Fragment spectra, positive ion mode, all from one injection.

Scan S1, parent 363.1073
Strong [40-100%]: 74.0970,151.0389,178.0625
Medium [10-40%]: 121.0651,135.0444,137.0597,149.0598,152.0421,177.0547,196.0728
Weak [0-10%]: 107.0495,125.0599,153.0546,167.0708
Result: Likely formula C18H18O8 ([M+H]+, ion C18H19O8+). (p = 0.97). Eluted at 3.3 min.
Peak assignments: m/z 107.0495 C7H7O+ | m/z 121.0651 C8H9O+ | m/z 125.0599 C7H9O2+ | m/z 135.0444 C8H7O2+ | m/z 137.0597 C8H9O2+ | m/z 149.0598 C9H9O2+ | m/z 151.0389 C8H7O3+ | m/z 153.0546 C8H9O3+ | m/z 167.0708 C9H11O3+ (loss of C9H8O5) | m/z 177.0547 C10H9O3+ (loss of C8H10O5) | m/z 178.0625 C10H10O3+• | m/z 196.0728 C10H12O4+•
Ranked candidates for C18H18O8 [M+H]+: COc1cc(C(=O)C(CO)Oc2ccc(C(=O)O)cc2OC)ccc1O (in silico) 12% | COc1cc(C(=O)O)ccc1OC(C)Oc1ccc(C(=O)O)cc1OC 4% | not listed 84%

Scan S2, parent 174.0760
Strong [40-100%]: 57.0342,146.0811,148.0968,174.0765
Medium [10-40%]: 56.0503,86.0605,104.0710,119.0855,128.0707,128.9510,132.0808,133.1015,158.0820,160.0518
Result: Ion formula C7H12NO4+; adduct and structure open. (p = 0.98). Eluted at 3.0 min.
Peak assignments: m/z 56.0503 C3H6N+ (loss of C4H6O4) | m/z 57.0342 C3H5O+ (loss of C4H7NO3) | m/z 86.0605 C4H8NO+ (loss of C3H4O3) | m/z 104.0710 C4H10NO2+ (loss of C3H2O2) | m/z 128.0707 C6H10NO2+ (loss of CH2O2) | m/z 146.0811 C6H12NO3+ (loss of CO) | m/z 174.0765 C7H12NO4+ (precursor)

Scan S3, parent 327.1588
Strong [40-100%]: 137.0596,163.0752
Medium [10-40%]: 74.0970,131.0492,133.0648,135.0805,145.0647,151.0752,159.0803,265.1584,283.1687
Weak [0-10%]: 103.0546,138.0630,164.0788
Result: Ion formula C20H23O4+; adduct and structure open. (p = 1.00). Eluted at 3.6 min.
Peak assignments: m/z 103.0546 C8H7+ | m/z 131.0492 C9H7O+ (loss of C11H16O3) | m/z 133.0648 C9H9O+ (loss of C11H14O3) | m/z 135.0805 C9H11O+ (loss of C11H12O3) | m/z 137.0596 C8H9O2+ (loss of C12H14O2) | m/z 145.0647 C10H9O+ (loss of C10H14O3) | m/z 151.0752 C9H11O2+ (loss of C11H12O2) | m/z 159.0803 C11H11O+ (loss of C9H12O3) | m/z 163.0752 C10H11O2+ (loss of C10H12O2) | m/z 265.1584 C19H21O+ (loss of CH2O3) | m/z 283.1687 C19H23O2+ (loss of CO2)

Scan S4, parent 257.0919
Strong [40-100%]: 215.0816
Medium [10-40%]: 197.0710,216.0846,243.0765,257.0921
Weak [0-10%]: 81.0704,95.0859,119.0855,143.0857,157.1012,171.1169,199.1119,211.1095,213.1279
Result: Likely formula C14H12N2O3 ([M+H]+, ion C14H13N2O3+). (p = 0.92). Eluted at 3.3 min.
Peak assignments: m/z 81.0704 C6H9+ (loss of C8H4N2O3) | m/z 197.0710 C12H9N2O+ (loss of C2H4O2) | m/z 215.0816 C12H11N2O2+ (loss of C2H2O) | m/z 243.0765 C13H11N2O3+ (loss of CH2) | m/z 257.0921 C14H13N2O3+ (precursor)
Ranked candidates for C14H12N2O3 [M+H]+: Harmic Acid Methyl Ester, COC(=O)c1nccc2c1[nH]c1cc(OC)ccc12 9% | methyl 9-methyl-4-oxo-1H-pyrido[2,3-b]indole-2-carboxylate, COC(=O)c1cc(=O)c2c3ccccc3n(C)c2[nH]1 6% | COC(=O)c1cc2c([nH]c3ccc(O)cc32)c(C)n1 (in silico) 4% | methyl 6-methoxy-9H-pyrido[3,4-b]indole-1-carboxylate, COC(=O)c1nccc2c1[nH]c1ccc(OC)cc12 4% | COC(=O)c1ncc(OC)c2c1[nH]c1ccccc12 3% | not listed 74%

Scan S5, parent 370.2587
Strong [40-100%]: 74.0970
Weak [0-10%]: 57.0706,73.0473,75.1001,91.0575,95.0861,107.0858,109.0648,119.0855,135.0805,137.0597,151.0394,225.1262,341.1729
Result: Ion formula C20H36NO5+; adduct and structure open. (p = 0.96). Eluted at 3.5 min.
Peak assignments: m/z 57.0706 C4H9+ | m/z 151.0394 C8H7O3+

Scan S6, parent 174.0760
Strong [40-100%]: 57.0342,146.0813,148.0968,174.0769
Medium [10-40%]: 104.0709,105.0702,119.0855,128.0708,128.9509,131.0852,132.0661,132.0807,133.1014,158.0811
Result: Ion formula C7H12NO4+; adduct and structure open. (p = 0.98). Eluted at 3.2 min.
Peak assignments: m/z 57.0342 C3H5O+ (loss of C4H7NO3) | m/z 104.0709 C4H10NO2+ (loss of C3H2O2) | m/z 128.0708 C6H10NO2+ (loss of CH2O2) | m/z 132.0661 C5H10NO3+ (loss of C2H2O) | m/z 146.0813 C6H12NO3+ (loss of CO) | m/z 174.0769 C7H12NO4+ (precursor)

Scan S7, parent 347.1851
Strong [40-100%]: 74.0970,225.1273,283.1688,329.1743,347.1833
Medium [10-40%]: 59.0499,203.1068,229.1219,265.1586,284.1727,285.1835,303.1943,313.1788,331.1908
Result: Ion formula C20H27O5+; adduct and structure open. (p = 1.00). Eluted at 3.5 min.
Peak assignments: m/z 59.0499 C3H7O+ | m/z 203.1068 C13H15O2+ (loss of C7H12O3) | m/z 225.1273 C16H17O+ (loss of C4H10O4) | m/z 229.1219 C15H17O2+ (loss of C5H10O3) | m/z 265.1586 C19H21O+ (loss of CH6O4) | m/z 283.1688 C19H23O2+ (loss of CH2O2 + H2O) | m/z 329.1743 C20H25O4+ (loss of H2O) | m/z 347.1833 C20H27O5+ (precursor)

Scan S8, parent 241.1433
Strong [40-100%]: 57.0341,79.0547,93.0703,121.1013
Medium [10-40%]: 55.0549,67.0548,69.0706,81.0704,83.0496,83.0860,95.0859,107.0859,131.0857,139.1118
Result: Ion formula C13H21O4+; adduct and structure open. (p = 0.99). Eluted at 3.6 min.
Peak assignments: m/z 55.0549 C4H7+ (loss of C9H14O4) | m/z 57.0341 C3H5O+ (loss of C10H16O3) | m/z 67.0548 C5H7+ (loss of C8H14O4) | m/z 69.0706 C5H9+ (loss of C8H12O4) | m/z 79.0547 C6H7+ (loss of C7H14O4) | m/z 81.0704 C6H9+ (loss of C7H12O4) | m/z 83.0496 C5H7O+ (loss of C8H14O3) | m/z 83.0860 C6H11+ (loss of C7H10O4) | m/z 93.0703 C7H9+ (loss of C6H12O4) | m/z 95.0859 C7H11+ (loss of C6H10O4) | m/z 107.0859 C8H11+ (loss of C5H10O4) | m/z 139.1118 C9H15O+ (loss of C4H6O3)

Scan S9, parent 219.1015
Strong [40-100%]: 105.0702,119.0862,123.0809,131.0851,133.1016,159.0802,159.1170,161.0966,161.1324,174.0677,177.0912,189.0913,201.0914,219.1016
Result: Ion formula C13H15O3+; adduct and structure open. (p = 0.99). Eluted at 3.0 min.
Peak assignments: m/z 105.0702 C8H9+ (loss of C5H6O3) | m/z 119.0862 C9H11+ (loss of C4H4O3) | m/z 123.0809 C8H11O+ (loss of C5H4O2) | m/z 159.0802 C11H11O+ (loss of C2H4O2) | m/z 161.0966 C11H13O+ (loss of C2H2O2) | m/z 174.0677 C11H10O2+• | m/z 177.0912 C11H13O2+ (loss of C2H2O) | m/z 189.0913 C12H13O2+ (loss of CH2O) | m/z 201.0914 C13H13O2+ (loss of H2O) | m/z 219.1016 C13H15O3+ (precursor)

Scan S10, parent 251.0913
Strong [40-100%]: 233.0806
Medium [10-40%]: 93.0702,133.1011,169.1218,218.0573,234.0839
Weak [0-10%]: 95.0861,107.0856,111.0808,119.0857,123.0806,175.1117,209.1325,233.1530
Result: Likely formula C13H14O5 ([M+H]+, ion C13H15O5+). (p = 1.00). Eluted at 3.1 min.
Peak assignments: m/z 93.0702 C7H9+ (loss of C6H6O5) | m/z 95.0861 C7H11+ (loss of C6H4O5) | m/z 107.0856 C8H11+ (loss of C5H4O5) | m/z 111.0808 C7H11O+ (loss of C6H4O4) | m/z 119.0857 C9H11+ (loss of C4H4O5) | m/z 123.0806 C8H11O+ (loss of C5H4O4) | m/z 218.0573 C12H10O4+• | m/z 233.0806 C13H13O4+ (loss of H2O)

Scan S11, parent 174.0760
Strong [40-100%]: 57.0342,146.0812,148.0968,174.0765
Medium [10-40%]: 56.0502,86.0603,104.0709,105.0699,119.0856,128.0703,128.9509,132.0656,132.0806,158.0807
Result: Ion formula C7H12NO4+; adduct and structure open. (p = 0.98). Eluted at 3.1 min.
Peak assignments: m/z 56.0502 C3H6N+ (loss of C4H6O4) | m/z 57.0342 C3H5O+ (loss of C4H7NO3) | m/z 86.0603 C4H8NO+ (loss of C3H4O3) | m/z 104.0709 C4H10NO2+ (loss of C3H2O2) | m/z 128.0703 C6H10NO2+ (loss of CH2O2) | m/z 132.0656 C5H10NO3+ (loss of C2H2O) | m/z 146.0812 C6H12NO3+ (loss of CO) | m/z 174.0765 C7H12NO4+ (precursor)

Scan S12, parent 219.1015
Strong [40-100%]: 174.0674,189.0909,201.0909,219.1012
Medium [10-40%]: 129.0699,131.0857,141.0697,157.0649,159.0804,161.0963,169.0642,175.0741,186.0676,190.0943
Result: Ion formula C13H15O3+; adduct and structure open. (p = 1.00). Eluted at 3.1 min.
Peak assignments: m/z 129.0699 C10H9+ (loss of C3H6O3) | m/z 141.0697 C11H9+ (loss of C2H6O3) | m/z 157.0649 C11H9O+ (loss of C2H6O2) | m/z 159.0804 C11H11O+ (loss of C2H4O2) | m/z 161.0963 C11H13O+ (loss of C2H2O2) | m/z 169.0642 C12H9O+ (loss of CH6O2) | m/z 174.0674 C11H10O2+• | m/z 186.0676 C12H10O2+• | m/z 189.0909 C12H13O2+ (loss of CH2O) | m/z 201.0909 C13H13O2+ (loss of H2O) | m/z 219.1012 C13H15O3+ (precursor)

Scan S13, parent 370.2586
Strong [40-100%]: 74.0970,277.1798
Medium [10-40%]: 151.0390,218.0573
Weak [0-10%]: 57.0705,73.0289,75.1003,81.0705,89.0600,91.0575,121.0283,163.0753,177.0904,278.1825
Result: Ion formula C20H36NO5+; adduct and structure open. (p = 1.00). Eluted at 3.6 min.
Peak assignments: m/z 57.0705 C4H9+ | m/z 73.0289 C3H5O2+ | m/z 81.0705 C6H9+ | m/z 121.0283 C7H5O2+ | m/z 151.0390 C8H7O3+ | m/z 163.0753 C10H11O2+ | m/z 177.0904 C11H13O2+ (loss of C9H23NO3) | m/z 277.1798 C17H25O3+ (loss of C3H11NO2)

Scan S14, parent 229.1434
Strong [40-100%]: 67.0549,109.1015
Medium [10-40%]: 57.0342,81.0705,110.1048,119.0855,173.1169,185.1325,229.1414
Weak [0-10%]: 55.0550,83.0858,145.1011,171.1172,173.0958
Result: Likely formula C12H20O4 ([M+H]+, ion C12H21O4+). (p = 0.92). Eluted at 3.1 min.
Peak assignments: m/z 55.0550 C4H7+ (loss of C8H14O4) | m/z 57.0342 C3H5O+ (loss of C9H16O3) | m/z 67.0549 C5H7+ (loss of C7H14O4) | m/z 81.0705 C6H9+ (loss of C6H12O4) | m/z 83.0858 C6H11+ (loss of C6H10O4) | m/z 109.1015 C8H13+ (loss of C4H8O4) | m/z 119.0855 C9H11+ (loss of C3H10O4) | m/z 229.1414 C12H21O4+ (precursor)

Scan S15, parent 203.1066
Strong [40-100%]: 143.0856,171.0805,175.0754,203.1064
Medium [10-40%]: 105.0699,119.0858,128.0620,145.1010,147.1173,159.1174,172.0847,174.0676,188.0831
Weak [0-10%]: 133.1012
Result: Ion formula C13H15O2+; adduct and structure open. (p = 1.00). Eluted at 3.7 min.
Peak assignments: m/z 105.0699 C8H9+ (loss of C5H6O2) | m/z 119.0858 C9H11+ (loss of C4H4O2) | m/z 128.0620 C10H8+• | m/z 143.0856 C11H11+ (loss of C2H4O2) | m/z 171.0805 C12H11O+ (loss of CH4O) | m/z 174.0676 C11H10O2+• | m/z 175.0754 C11H11O2+ (loss of C2H4) | m/z 188.0831 C12H12O2+• | m/z 203.1064 C13H15O2+ (precursor)

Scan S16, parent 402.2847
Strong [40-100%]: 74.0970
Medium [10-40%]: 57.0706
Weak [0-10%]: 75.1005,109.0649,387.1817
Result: Not annotated. Eluted at 3.2 min.

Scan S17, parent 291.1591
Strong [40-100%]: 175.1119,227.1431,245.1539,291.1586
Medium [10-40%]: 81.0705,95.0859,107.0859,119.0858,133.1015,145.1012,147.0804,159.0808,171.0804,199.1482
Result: Ion formula C17H23O4+; adduct and structure open. (p = 1.00). Eluted at 3.8 min.
Peak assignments: m/z 81.0705 C6H9+ | m/z 95.0859 C7H11+ (loss of C10H12O4) | m/z 107.0859 C8H11+ (loss of C9H12O4) | m/z 119.0858 C9H11+ (loss of C8H12O4) | m/z 147.0804 C10H11O+ (loss of C7H12O3) | m/z 159.0808 C11H11O+ (loss of C6H12O3) | m/z 171.0804 C12H11O+ (loss of C5H12O3) | m/z 175.1119 C12H15O+ (loss of C5H8O3) | m/z 199.1482 C15H19+ (loss of C2H4O4) | m/z 227.1431 C16H19O+ (loss of CH2O2 + H2O) | m/z 245.1539 C16H21O2+ (loss of CH2O2) | m/z 291.1586 C17H23O4+ (precursor)

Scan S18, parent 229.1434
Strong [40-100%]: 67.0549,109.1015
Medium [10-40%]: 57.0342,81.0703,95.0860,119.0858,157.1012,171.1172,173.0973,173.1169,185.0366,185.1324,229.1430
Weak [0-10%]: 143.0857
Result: Likely formula C12H20O4 ([M+H]+, ion C12H21O4+). (p = 0.91). Eluted at 3.3 min.
Peak assignments: m/z 57.0342 C3H5O+ (loss of C9H16O3) | m/z 67.0549 C5H7+ (loss of C7H14O4) | m/z 81.0703 C6H9+ (loss of C6H12O4) | m/z 95.0860 C7H11+ (loss of C5H10O4) | m/z 109.1015 C8H13+ (loss of C4H8O4) | m/z 119.0858 C9H11+ (loss of C3H10O4) | m/z 143.0857 C11H11+ (loss of CH10O4) | m/z 229.1430 C12H21O4+ (precursor)

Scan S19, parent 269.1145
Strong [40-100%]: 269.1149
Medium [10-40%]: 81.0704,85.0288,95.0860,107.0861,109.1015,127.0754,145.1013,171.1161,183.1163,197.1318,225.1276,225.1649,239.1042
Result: Ion formula C15H18NaO3+; adduct and structure open. Another ion of the same compound would help confirm this. (p = 0.93). Eluted at 3.6 min.
Peak assignments: m/z 81.0704 C6H9+ (loss of C9H9NaO3) | m/z 85.0288 C4H5O2+ (loss of C11H13NaO) | m/z 95.0860 C7H11+ (loss of C8H7NaO3) | m/z 107.0861 C8H11+ (loss of C7H7NaO3) | m/z 109.1015 C8H13+ (loss of C7H5NaO3) | m/z 127.0754 C7H11O2+ (loss of C8H7NaO) | m/z 183.1163 C14H15+ (loss of CH3NaO3) | m/z 239.1042 C14H16NaO2+ (loss of CH2O) | m/z 269.1149 C15H18NaO3+ (precursor)

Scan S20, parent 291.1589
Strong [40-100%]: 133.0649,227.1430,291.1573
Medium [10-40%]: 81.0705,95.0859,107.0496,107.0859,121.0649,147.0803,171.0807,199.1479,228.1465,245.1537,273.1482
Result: Ion formula C17H23O4+; adduct and structure open. (p = 0.99). Eluted at 3.0 min.
Peak assignments: m/z 81.0705 C6H9+ | m/z 95.0859 C7H11+ (loss of C10H12O4) | m/z 107.0496 C7H7O+ (loss of C10H16O3) | m/z 107.0859 C8H11+ (loss of C9H12O4) | m/z 121.0649 C8H9O+ (loss of C9H14O3) | m/z 133.0649 C9H9O+ (loss of C8H14O3) | m/z 147.0803 C10H11O+ (loss of C7H12O3) | m/z 171.0807 C12H11O+ (loss of C5H12O3) | m/z 199.1479 C15H19+ (loss of C2H4O4) | m/z 227.1430 C16H19O+ (loss of CH2O2 + H2O) | m/z 245.1537 C16H21O2+ (loss of CH2O2) | m/z 273.1482 C17H21O3+ (loss of H2O) | m/z 291.1573 C17H23O4+ (precursor)

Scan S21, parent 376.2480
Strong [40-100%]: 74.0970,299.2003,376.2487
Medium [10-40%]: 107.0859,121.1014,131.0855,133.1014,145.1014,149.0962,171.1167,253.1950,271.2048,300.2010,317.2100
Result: Ion formula C22H34NO4+; adduct and structure open. Class: Prenol lipids. (p = 0.99). Eluted at 3.4 min.
Peak assignments: m/z 74.0970 C4H12N+ | m/z 107.0859 C8H11+ | m/z 253.1950 C19H25+ (loss of C3H9NO4) | m/z 299.2003 C20H27O2+ (loss of C2H7NO2) | m/z 376.2487 C22H34NO4+ (precursor)

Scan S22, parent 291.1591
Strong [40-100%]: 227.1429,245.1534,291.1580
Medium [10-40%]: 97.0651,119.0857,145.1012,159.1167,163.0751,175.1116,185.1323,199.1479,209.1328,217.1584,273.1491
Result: Likely formula C17H22O4 ([M+H]+, ion C17H23O4+). (p = 0.93). Eluted at 3.4 min.
Peak assignments: m/z 97.0651 C6H9O+ (loss of C11H14O3) | m/z 119.0857 C9H11+ (loss of C8H12O4) | m/z 163.0751 C10H11O2+ (loss of C7H12O2) | m/z 175.1116 C12H15O+ (loss of C5H8O3) | m/z 185.1323 C14H17+ (loss of C3H6O4) | m/z 199.1479 C15H19+ (loss of C2H4O4) | m/z 209.1328 C16H17+ (loss of CH6O4) | m/z 217.1584 C15H21O+ (loss of C2H2O3) | m/z 227.1429 C16H19O+ (loss of CH2O2 + H2O) | m/z 245.1534 C16H21O2+ (loss of CH2O2) | m/z 273.1491 C17H21O3+ (loss of H2O) | m/z 291.1580 C17H23O4+ (precursor)

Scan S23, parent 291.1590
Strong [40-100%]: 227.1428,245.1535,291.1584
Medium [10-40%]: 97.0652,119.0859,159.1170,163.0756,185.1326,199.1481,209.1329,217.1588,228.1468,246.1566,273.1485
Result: Ion formula C17H23O4+; adduct and structure open. (p = 1.00). Eluted at 3.3 min.
Peak assignments: m/z 97.0652 C6H9O+ (loss of C11H14O3) | m/z 119.0859 C9H11+ (loss of C8H12O4) | m/z 163.0756 C10H11O2+ (loss of C7H12O2) | m/z 185.1326 C14H17+ (loss of C3H6O4) | m/z 199.1481 C15H19+ (loss of C2H4O4) | m/z 209.1329 C16H17+ (loss of CH6O4) | m/z 217.1588 C15H21O+ (loss of C2H2O3) | m/z 227.1428 C16H19O+ (loss of CH2O2 + H2O) | m/z 245.1535 C16H21O2+ (loss of CH2O2) | m/z 273.1485 C17H21O3+ (loss of H2O) | m/z 291.1584 C17H23O4+ (precursor)

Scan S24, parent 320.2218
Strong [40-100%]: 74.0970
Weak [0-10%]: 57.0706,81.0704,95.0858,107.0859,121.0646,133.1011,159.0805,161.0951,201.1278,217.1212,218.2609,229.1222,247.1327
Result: Ion formula C19H30NO3+; adduct and structure open. (p = 1.00). Eluted at 3.5 min.
Peak assignments: m/z 57.0706 C4H9+ | m/z 81.0704 C6H9+ | m/z 95.0858 C7H11+ | m/z 107.0859 C8H11+ | m/z 121.0646 C8H9O+ (loss of C11H21NO2) | m/z 159.0805 C11H11O+ (loss of C8H19NO2) | m/z 201.1278 C14H17O+ (loss of C5H13NO2) | m/z 247.1327 C15H19O3+ (loss of C4H11N)

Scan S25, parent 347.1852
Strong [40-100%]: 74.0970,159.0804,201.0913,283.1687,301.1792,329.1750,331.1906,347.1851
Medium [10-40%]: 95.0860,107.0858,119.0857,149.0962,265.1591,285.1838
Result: Ion formula C20H27O5+; adduct and structure open. (p = 1.00). Eluted at 3.8 min.
Peak assignments: m/z 95.0860 C7H11+ | m/z 107.0858 C8H11+ | m/z 119.0857 C9H11+ | m/z 159.0804 C11H11O+ (loss of C9H16O4) | m/z 201.0913 C13H13O2+ (loss of C7H14O3) | m/z 265.1591 C19H21O+ (loss of CH6O4) | m/z 283.1687 C19H23O2+ (loss of CH2O2 + H2O) | m/z 329.1750 C20H25O4+ (loss of H2O) | m/z 347.1851 C20H27O5+ (precursor)

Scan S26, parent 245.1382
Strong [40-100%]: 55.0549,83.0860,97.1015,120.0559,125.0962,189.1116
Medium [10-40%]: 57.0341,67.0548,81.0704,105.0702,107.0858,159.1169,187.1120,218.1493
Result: Ion formula C12H21O5+; adduct and structure open. (p = 0.95). Eluted at 3.1 min.
Peak assignments: m/z 55.0549 C4H7+ (loss of C8H14O5) | m/z 57.0341 C3H5O+ (loss of C9H16O4) | m/z 67.0548 C5H7+ (loss of C7H14O5) | m/z 81.0704 C6H9+ (loss of C6H12O5) | m/z 83.0860 C6H11+ (loss of C6H10O5) | m/z 97.1015 C7H13+ (loss of C5H8O5) | m/z 105.0702 C8H9+ (loss of C4H12O5) | m/z 107.0858 C8H11+ (loss of C4H10O5) | m/z 125.0962 C8H13O+ (loss of C4H8O4) | m/z 189.1116 C9H17O4+ (loss of C3H4O)

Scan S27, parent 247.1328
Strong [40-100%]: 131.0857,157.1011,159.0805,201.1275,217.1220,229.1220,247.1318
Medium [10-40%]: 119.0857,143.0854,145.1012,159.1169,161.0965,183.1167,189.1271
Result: Ion formula C15H19O3+; adduct and structure open. (p = 1.00). Eluted at 3.5 min.
Peak assignments: m/z 119.0857 C9H11+ (loss of C6H8O3) | m/z 143.0854 C11H11+ (loss of C4H8O3) | m/z 159.0805 C11H11O+ (loss of C4H8O2) | m/z 161.0965 C11H13O+ (loss of C4H6O2) | m/z 183.1167 C14H15+ (loss of CH2O2 + H2O) | m/z 189.1271 C13H17O+ (loss of C2H2O2) | m/z 201.1275 C14H17O+ (loss of CH2O2) | m/z 217.1220 C14H17O2+ (loss of CH2O) | m/z 229.1220 C15H17O2+ (loss of H2O) | m/z 247.1318 C15H19O3+ (precursor)

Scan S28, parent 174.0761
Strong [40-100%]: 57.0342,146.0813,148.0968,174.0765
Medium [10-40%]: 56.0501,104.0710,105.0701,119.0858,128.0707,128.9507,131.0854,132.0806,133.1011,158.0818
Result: Ion formula C7H12NO4+; adduct and structure open. (p = 0.98). Eluted at 3.3 min.
Peak assignments: m/z 56.0501 C3H6N+ (loss of C4H6O4) | m/z 57.0342 C3H5O+ (loss of C4H7NO3) | m/z 104.0710 C4H10NO2+ (loss of C3H2O2) | m/z 128.0707 C6H10NO2+ (loss of CH2O2) | m/z 146.0813 C6H12NO3+ (loss of CO) | m/z 174.0765 C7H12NO4+ (precursor)

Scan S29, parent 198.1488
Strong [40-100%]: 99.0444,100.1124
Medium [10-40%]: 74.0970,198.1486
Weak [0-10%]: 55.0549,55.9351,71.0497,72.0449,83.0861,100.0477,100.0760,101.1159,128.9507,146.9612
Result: Likely formula C11H19NO2 ([M+H]+, ion C11H20NO2+). (p = 0.92). Eluted at 3.1 min.
Peak assignments: m/z 71.0497 C4H7O+ (loss of C7H13NO) | m/z 74.0970 C4H12N+ (loss of C7H8O2) | m/z 83.0861 C6H11+ (loss of C5H9NO2) | m/z 99.0444 C5H7O2+ (loss of C6H13N) | m/z 100.0760 C5H10NO+ (loss of C6H10O) | m/z 100.1124 C6H14N+ (loss of C5H6O2) | m/z 198.1486 C11H20NO2+ (precursor)
Ranked candidates for C11H19NO2 [M+H]+: N-cyclohexyl-4-oxopentanamide, CC(=O)CCC(=O)NC1CCCCC1 36% | not listed 64%

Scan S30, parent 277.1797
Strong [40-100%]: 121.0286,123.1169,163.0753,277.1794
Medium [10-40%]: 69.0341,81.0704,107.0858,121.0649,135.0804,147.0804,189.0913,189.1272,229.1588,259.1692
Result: Ion formula C17H25O3+; adduct and structure open. (p = 1.00). Eluted at 3.7 min.
Peak assignments: m/z 69.0341 C4H5O+ | m/z 81.0704 C6H9+ (loss of C11H16O3) | m/z 107.0858 C8H11+ (loss of C9H14O3) | m/z 121.0286 C7H5O2+ (loss of C10H20O) | m/z 121.0649 C8H9O+ (loss of C9H16O2) | m/z 135.0804 C9H11O+ (loss of C8H14O2) | m/z 147.0804 C10H11O+ (loss of C7H14O2) | m/z 163.0753 C10H11O2+ (loss of C7H14O) | m/z 189.0913 C12H13O2+ (loss of C5H12O) | m/z 189.1272 C13H17O+ (loss of C4H8O2) | m/z 229.1588 C16H21O+ (loss of CH4O2) | m/z 259.1692 C17H23O2+ (loss of H2O) | m/z 277.1794 C17H25O3+ (precursor)

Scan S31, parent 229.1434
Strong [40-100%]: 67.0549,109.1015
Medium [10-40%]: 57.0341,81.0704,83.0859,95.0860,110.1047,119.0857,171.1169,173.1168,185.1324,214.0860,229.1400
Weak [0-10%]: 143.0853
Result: Likely formula C12H20O4 ([M+H]+, ion C12H21O4+). (p = 0.92). Eluted at 3.2 min.
Peak assignments: m/z 57.0341 C3H5O+ (loss of C9H16O3) | m/z 67.0549 C5H7+ (loss of C7H14O4) | m/z 81.0704 C6H9+ (loss of C6H12O4) | m/z 83.0859 C6H11+ (loss of C6H10O4) | m/z 95.0860 C7H11+ (loss of C5H10O4) | m/z 109.1015 C8H13+ (loss of C4H8O4) | m/z 119.0857 C9H11+ (loss of C3H10O4) | m/z 143.0853 C11H11+ (loss of CH10O4)

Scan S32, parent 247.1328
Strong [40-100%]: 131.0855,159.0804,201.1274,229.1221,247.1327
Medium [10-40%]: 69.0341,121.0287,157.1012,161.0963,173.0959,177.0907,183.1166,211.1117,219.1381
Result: Ion formula C15H19O3+; adduct and structure open. (p = 1.00). Eluted at 3.7 min.
Peak assignments: m/z 69.0341 C4H5O+ (loss of C11H14O2) | m/z 121.0287 C7H5O2+ (loss of C8H14O) | m/z 159.0804 C11H11O+ (loss of C4H8O2) | m/z 161.0963 C11H13O+ (loss of C4H6O2) | m/z 173.0959 C12H13O+ (loss of C3H6O2) | m/z 177.0907 C11H13O2+ (loss of C4H6O) | m/z 183.1166 C14H15+ (loss of CH2O2 + H2O) | m/z 201.1274 C14H17O+ (loss of CH2O2) | m/z 211.1117 C15H15O+ (loss of 2 H2O) | m/z 219.1381 C14H19O2+ (loss of CO) | m/z 229.1221 C15H17O2+ (loss of H2O) | m/z 247.1327 C15H19O3+ (precursor)

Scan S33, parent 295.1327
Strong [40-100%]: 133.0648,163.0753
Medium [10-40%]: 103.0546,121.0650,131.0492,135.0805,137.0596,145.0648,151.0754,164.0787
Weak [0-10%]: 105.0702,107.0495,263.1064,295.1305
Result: Ion formula C19H19O3+; adduct and structure open. (p = 0.99). Eluted at 3.7 min.
Peak assignments: m/z 103.0546 C8H7+ (loss of C11H12O3) | m/z 105.0702 C8H9+ (loss of C11H10O3) | m/z 107.0495 C7H7O+ (loss of C12H12O2) | m/z 121.0650 C8H9O+ (loss of C11H10O2) | m/z 131.0492 C9H7O+ (loss of C10H12O2) | m/z 133.0648 C9H9O+ (loss of C10H10O2) | m/z 135.0805 C9H11O+ (loss of C10H8O2) | m/z 137.0596 C8H9O2+ (loss of C11H10O) | m/z 145.0648 C10H9O+ (loss of C9H10O2) | m/z 151.0754 C9H11O2+ (loss of C10H8O) | m/z 163.0753 C10H11O2+ (loss of C9H8O) | m/z 263.1064 C18H15O2+ (loss of CH4O) | m/z 295.1305 C19H19O3+ (precursor)

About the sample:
Source given for the study: environmental samples
MS platform: Q Exactive HF
Preparation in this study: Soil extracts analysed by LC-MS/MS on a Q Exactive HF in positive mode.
Study design: Non-targeted LC-MS/MS profiling of the soil metabolome from a forest, sampled. The runs are soil samples with blanks and pooled QC; no treatment groups are defined.
Run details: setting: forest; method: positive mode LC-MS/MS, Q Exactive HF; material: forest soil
Study: Tuebingen Forest Soil Meta-Metabolome
Accession: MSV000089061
